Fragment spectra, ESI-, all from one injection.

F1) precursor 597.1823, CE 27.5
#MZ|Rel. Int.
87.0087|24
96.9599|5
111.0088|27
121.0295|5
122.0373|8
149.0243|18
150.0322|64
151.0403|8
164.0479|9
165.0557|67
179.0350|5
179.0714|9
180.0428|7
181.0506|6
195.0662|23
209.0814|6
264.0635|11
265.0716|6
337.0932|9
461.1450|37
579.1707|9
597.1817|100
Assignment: Ion formula C27H33O15-; adduct and structure open.
Annotated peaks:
  597.1817: precursor
  579.1707: C27H31O14- (H2O lost)
  461.1450: C23H25O10- (C4H8O5 lost)
  337.0932: C16H17O8-
  265.0716: C13H13O6-
  264.0635: C13H12O6-•
  209.0814: C11H13O4-
  195.0662: C10H11O4-
  181.0506: C9H9O4-
  180.0428: C9H8O4-•
  179.0714: C10H11O3-
  179.0350: C9H7O4-
  165.0557: C9H9O3-
  164.0479: C9H8O3-•
  151.0403: C8H7O3-
  150.0322: C8H6O3-•
  149.0243: C8H5O3-
  122.0373: C7H6O2-•
  121.0295: C7H5O2-
  111.0088: C5H3O3-
  87.0087: C3H3O3-

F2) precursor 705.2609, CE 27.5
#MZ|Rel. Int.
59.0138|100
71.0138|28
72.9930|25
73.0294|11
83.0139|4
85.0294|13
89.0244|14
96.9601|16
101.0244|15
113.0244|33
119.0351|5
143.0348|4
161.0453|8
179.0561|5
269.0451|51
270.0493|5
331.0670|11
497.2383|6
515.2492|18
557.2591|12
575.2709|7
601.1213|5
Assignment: Ion formula C31H45O18-; adduct and structure open.
Annotated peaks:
  575.2709: C27H43O13- (C4H2O5 lost)
  557.2591: C27H41O12- (C4H4O6 lost)
  515.2492: C25H39O11- (C6H6O7 lost)
  497.2383: C25H37O10-
  331.0670: C13H15O10-
  269.0451: C15H9O5-
  179.0561: C6H11O6-
  161.0453: C6H9O5-
  143.0348: C6H7O4-
  119.0351: C4H7O4-
  113.0244: C5H5O3-
  101.0244: C4H5O3-
  89.0244: C3H5O3-
  85.0294: C4H5O2-
  83.0139: C4H3O2-
  73.0294: C3H5O2-
  72.9930: C2HO3-
  71.0138: C3H3O2-
  59.0138: C2H3O2-

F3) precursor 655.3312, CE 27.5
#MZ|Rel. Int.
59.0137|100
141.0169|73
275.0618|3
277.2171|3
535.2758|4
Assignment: Unassigned.

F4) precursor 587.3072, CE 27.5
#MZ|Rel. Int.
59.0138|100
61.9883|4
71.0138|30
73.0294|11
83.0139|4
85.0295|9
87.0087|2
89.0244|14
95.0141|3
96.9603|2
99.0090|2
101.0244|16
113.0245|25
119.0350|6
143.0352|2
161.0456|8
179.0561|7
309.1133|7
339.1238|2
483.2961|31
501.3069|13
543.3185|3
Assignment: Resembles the [M-H]- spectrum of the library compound (C=C1C(OC2OC(CO)C(O)C(O)C2O)CC2C(C)(C)C(O)CCC2(C)C1CCC(C)=CCOC(=O)CC(=O)O, m/z 569.2967); the precursor differs by +H2O. That gives C29H47O12-. Suggests water added: a hydrated form, or a less dehydrated ion of the same compound. The link is tentative. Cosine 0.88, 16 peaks.
Annotated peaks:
  543.3185: C28H47O10- (CO2 lost)
  501.3069: C26H45O9- (C3H2O3 lost)
  483.2961: C26H43O8- (C3H4O4 lost)
  179.0561: C6H11O6-
  161.0456: C6H9O5-
  143.0352: C6H7O4-
  119.0350: C4H7O4-
  113.0245: C5H5O3-
  101.0244: C4H5O3-
  99.0090: C4H3O3-
  95.0141: C5H3O2-
  89.0244: C3H5O3-
  87.0087: C3H3O3-
  85.0295: C4H5O2-
  83.0139: C4H3O2-
  73.0294: C3H5O2-
  71.0138: C3H3O2-
  59.0138: C2H3O2-

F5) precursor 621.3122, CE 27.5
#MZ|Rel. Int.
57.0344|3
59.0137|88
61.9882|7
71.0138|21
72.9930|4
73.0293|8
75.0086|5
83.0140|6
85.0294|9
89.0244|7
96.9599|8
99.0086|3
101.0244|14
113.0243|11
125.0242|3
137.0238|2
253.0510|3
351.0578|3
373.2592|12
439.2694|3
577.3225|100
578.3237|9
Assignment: Ion C29H49O14-, likely [M-H]- of C29H50O14; structure open. Class: Prenol lipids.
Annotated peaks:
  577.3225: C28H49O12- (CO2 lost)
  373.2592: C20H37O6-
  113.0243: C5H5O3-
  101.0244: C4H5O3-
  89.0244: C3H5O3-
  85.0294: C4H5O2-
  83.0140: C4H3O2-
  75.0086: C2H3O3-
  73.0293: C3H5O2-
  72.9930: C2HO3-
  71.0138: C3H3O2-
  59.0137: C2H3O2-

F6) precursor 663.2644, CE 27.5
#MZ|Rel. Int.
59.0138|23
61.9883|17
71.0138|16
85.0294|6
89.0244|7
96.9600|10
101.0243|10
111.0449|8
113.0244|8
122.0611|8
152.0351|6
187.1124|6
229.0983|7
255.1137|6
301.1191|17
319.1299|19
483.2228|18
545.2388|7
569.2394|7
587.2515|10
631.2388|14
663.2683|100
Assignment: Ion formula C34H39N4O10-; adduct and structure open.
Annotated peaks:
  663.2683: precursor
  587.2515: C32H35N4O7- (C2H4O3 lost)
  319.1299: C16H19N2O5-
  301.1191: C16H17N2O4-
  255.1137: C15H15N2O2-
  229.0983: C13H13N2O2-
  187.1124: C13H15O-
  152.0351: C7H6NO3-
  122.0611: C7H8NO-
  113.0244: C5H5O3-
  111.0449: C6H7O2-
  101.0243: C4H5O3-
  89.0244: C3H5O3-
  85.0294: C4H5O2-
  71.0138: C3H3O2-
  59.0138: C2H3O2-

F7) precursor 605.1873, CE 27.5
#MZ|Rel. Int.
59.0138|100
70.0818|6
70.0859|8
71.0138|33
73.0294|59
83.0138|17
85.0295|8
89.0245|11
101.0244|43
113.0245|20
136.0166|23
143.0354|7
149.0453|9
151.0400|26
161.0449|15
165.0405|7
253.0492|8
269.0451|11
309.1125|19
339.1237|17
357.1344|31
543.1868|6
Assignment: Ion C29H33O14-, likely [M-H]- of C29H34O14; structure open.
Annotated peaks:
  543.1868: C28H31O11- (CH2O3 lost)
  357.1344: C20H21O6-
  339.1237: C20H19O5-
  309.1125: C19H17O4-
  269.0451: C15H9O5-
  165.0405: C5H9O6-
  161.0449: C6H9O5-
  151.0400: C8H7O3-
  149.0453: C5H9O5-
  143.0354: C6H7O4-
  136.0166: C7H4O3-•
  113.0245: C5H5O3-
  101.0244: C4H5O3-
  89.0245: C3H5O3-
  85.0295: C4H5O2-
  83.0138: C4H3O2-
  73.0294: C3H5O2-
  71.0138: C3H3O2-
  59.0138: C2H3O2-

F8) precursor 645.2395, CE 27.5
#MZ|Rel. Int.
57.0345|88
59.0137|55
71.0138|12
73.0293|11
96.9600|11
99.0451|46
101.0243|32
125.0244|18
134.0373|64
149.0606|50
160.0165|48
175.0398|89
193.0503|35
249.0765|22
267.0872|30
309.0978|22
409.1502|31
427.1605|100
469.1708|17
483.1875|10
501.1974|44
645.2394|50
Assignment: Ion C29H41O16-, likely [M-H]- of C29H42O16; structure open.
Annotated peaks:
  645.2394: precursor
  501.1974: C23H33O12- (C6H8O4 lost)
  483.1875: C23H31O11- (C6H10O5 lost)
  469.1708: C22H29O11- (C7H12O5 lost)
  427.1605: C20H27O10-
  409.1502: C20H25O9-
  309.0978: C15H17O7-
  267.0872: C13H15O6-
  249.0765: C13H13O5-
  193.0503: C10H9O4-
  175.0398: C10H7O3-
  149.0606: C9H9O2-
  134.0373: C8H6O2-•
  125.0244: C6H5O3-
  101.0243: C4H5O3-
  99.0451: C5H7O2-
  73.0293: C3H5O2-
  71.0138: C3H3O2-
  59.0137: C2H3O2-
  57.0345: C3H5O-

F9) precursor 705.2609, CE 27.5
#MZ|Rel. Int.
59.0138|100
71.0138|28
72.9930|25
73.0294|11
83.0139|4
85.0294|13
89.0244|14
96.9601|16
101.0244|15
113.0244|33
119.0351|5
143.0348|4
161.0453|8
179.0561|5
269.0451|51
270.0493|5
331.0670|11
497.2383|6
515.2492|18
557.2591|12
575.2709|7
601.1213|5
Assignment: Ion formula C31H45O18-; adduct and structure open.
Annotated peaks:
  575.2709: C27H43O13- (C4H2O5 lost)
  557.2591: C27H41O12- (C4H4O6 lost)
  515.2492: C25H39O11- (C6H6O7 lost)
  497.2383: C25H37O10-
  331.0670: C13H15O10-
  269.0451: C15H9O5-
  179.0561: C6H11O6-
  161.0453: C6H9O5-
  143.0348: C6H7O4-
  119.0351: C4H7O4-
  113.0244: C5H5O3-
  101.0244: C4H5O3-
  89.0244: C3H5O3-
  85.0294: C4H5O2-
  83.0139: C4H3O2-
  73.0294: C3H5O2-
  72.9930: C2HO3-
  71.0138: C3H3O2-
  59.0138: C2H3O2-

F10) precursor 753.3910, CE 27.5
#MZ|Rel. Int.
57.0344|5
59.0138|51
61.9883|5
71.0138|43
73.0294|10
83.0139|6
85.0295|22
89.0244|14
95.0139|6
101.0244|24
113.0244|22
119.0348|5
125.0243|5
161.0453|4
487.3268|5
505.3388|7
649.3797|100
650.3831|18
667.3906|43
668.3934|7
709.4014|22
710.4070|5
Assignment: Ion C35H61O17-, likely [M-H]- of C35H62O17; structure open.
Annotated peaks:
  709.4014: C34H61O15- (CO2 lost)
  667.3906: C32H59O14- (C3H2O3 lost)
  649.3797: C32H57O13- (C3H4O4 lost)
  505.3388: C26H49O9-
  487.3268: C26H47O8-
  161.0453: C6H9O5-
  125.0243: C6H5O3-
  119.0348: C4H7O4-
  113.0244: C5H5O3-
  101.0244: C4H5O3-
  95.0139: C5H3O2-
  89.0244: C3H5O3-
  85.0295: C4H5O2-
  83.0139: C4H3O2-
  73.0294: C3H5O2-
  71.0138: C3H3O2-
  59.0138: C2H3O2-
  57.0344: C3H5O-

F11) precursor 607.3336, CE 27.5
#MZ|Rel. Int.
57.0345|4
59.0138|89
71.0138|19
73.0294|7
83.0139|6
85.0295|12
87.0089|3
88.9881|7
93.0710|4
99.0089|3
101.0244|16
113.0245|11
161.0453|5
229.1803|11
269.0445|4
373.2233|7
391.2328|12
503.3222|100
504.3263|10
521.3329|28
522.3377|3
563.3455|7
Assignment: Ion C29H51O13-, likely [M-H]- of C29H52O13; structure open.
Annotated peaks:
  563.3455: C28H51O11- (CO2 lost)
  521.3329: C26H49O10- (C3H2O3 lost)
  503.3222: C26H47O9- (C3H4O4 lost)
  391.2328: C19H35O8-
  373.2233: C19H33O7-
  229.1803: C13H25O3-
  161.0453: C6H9O5-
  113.0245: C5H5O3-
  101.0244: C4H5O3-
  93.0710: C7H9-
  88.9881: C2HO4-
  85.0295: C4H5O2-
  83.0139: C4H3O2-
  73.0294: C3H5O2-
  71.0138: C3H3O2-
  59.0138: C2H3O2-
  57.0345: C3H5O-

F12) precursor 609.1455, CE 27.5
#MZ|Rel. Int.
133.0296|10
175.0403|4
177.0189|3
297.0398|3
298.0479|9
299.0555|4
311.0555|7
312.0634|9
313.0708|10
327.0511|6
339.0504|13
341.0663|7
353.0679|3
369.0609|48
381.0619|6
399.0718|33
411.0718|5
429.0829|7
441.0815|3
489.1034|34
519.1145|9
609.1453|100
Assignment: C27H30O16, [M-H]-: Luteolin 6-C-glucoside 8-C-arabinoside or an isomer (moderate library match). O=c1cc(-c2ccc(O)c(O)c2)oc2c(C3OC(CO)C(O)C(O)C3O)c(O)c(C3OC(CO)C(O)C(O)C3O)c(O)c12. Belongs to Phenylpropanoids and polyketides / Flavonoids. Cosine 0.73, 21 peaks.
Annotated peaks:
  609.1453: precursor
  489.1034: C23H21O12- (C4H8O4 lost)
  441.0815: C22H17O10- (C5H12O6 lost)
  411.0718: C21H15O9- (C6H14O7 lost)
  399.0718: C20H15O9-
  381.0619: C20H13O8-
  369.0609: C19H13O8-
  339.0504: C18H11O7-
  327.0511: C17H11O7-
  298.0479: C16H10O6-•

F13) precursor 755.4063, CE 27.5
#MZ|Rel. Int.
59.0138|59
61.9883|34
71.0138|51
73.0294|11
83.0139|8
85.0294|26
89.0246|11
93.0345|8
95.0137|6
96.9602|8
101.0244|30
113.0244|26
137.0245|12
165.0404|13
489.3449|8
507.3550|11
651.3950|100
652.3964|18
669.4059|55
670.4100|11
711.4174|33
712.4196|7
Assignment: Ion formula C35H63O17-; adduct and structure open.
Annotated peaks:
  711.4174: C34H63O15- (CO2 lost)
  669.4059: C32H61O14- (C3H2O3 lost)
  651.3950: C32H59O13- (C3H4O4 lost)
  507.3550: C26H51O9-
  489.3449: C26H49O8-
  165.0404: C5H9O6-
  137.0245: C7H5O3-
  113.0244: C5H5O3-
  101.0244: C4H5O3-
  95.0137: C5H3O2-
  93.0345: C6H5O-
  89.0246: C3H5O3-
  85.0294: C4H5O2-
  83.0139: C4H3O2-
  73.0294: C3H5O2-
  71.0138: C3H3O2-
  59.0138: C2H3O2-

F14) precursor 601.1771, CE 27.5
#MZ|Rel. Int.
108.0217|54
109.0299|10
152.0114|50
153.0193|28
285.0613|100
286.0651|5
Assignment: Unknown.

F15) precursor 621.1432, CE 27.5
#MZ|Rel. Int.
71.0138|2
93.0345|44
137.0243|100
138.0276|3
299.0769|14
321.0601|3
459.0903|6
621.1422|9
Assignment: Not annotated.

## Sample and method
Organism listed for the study: Erythrina variegata
MS platform: Q Exactive
Dataset: Reference metabolome of Erythrina variegata, several tissues, redundant spectra removed
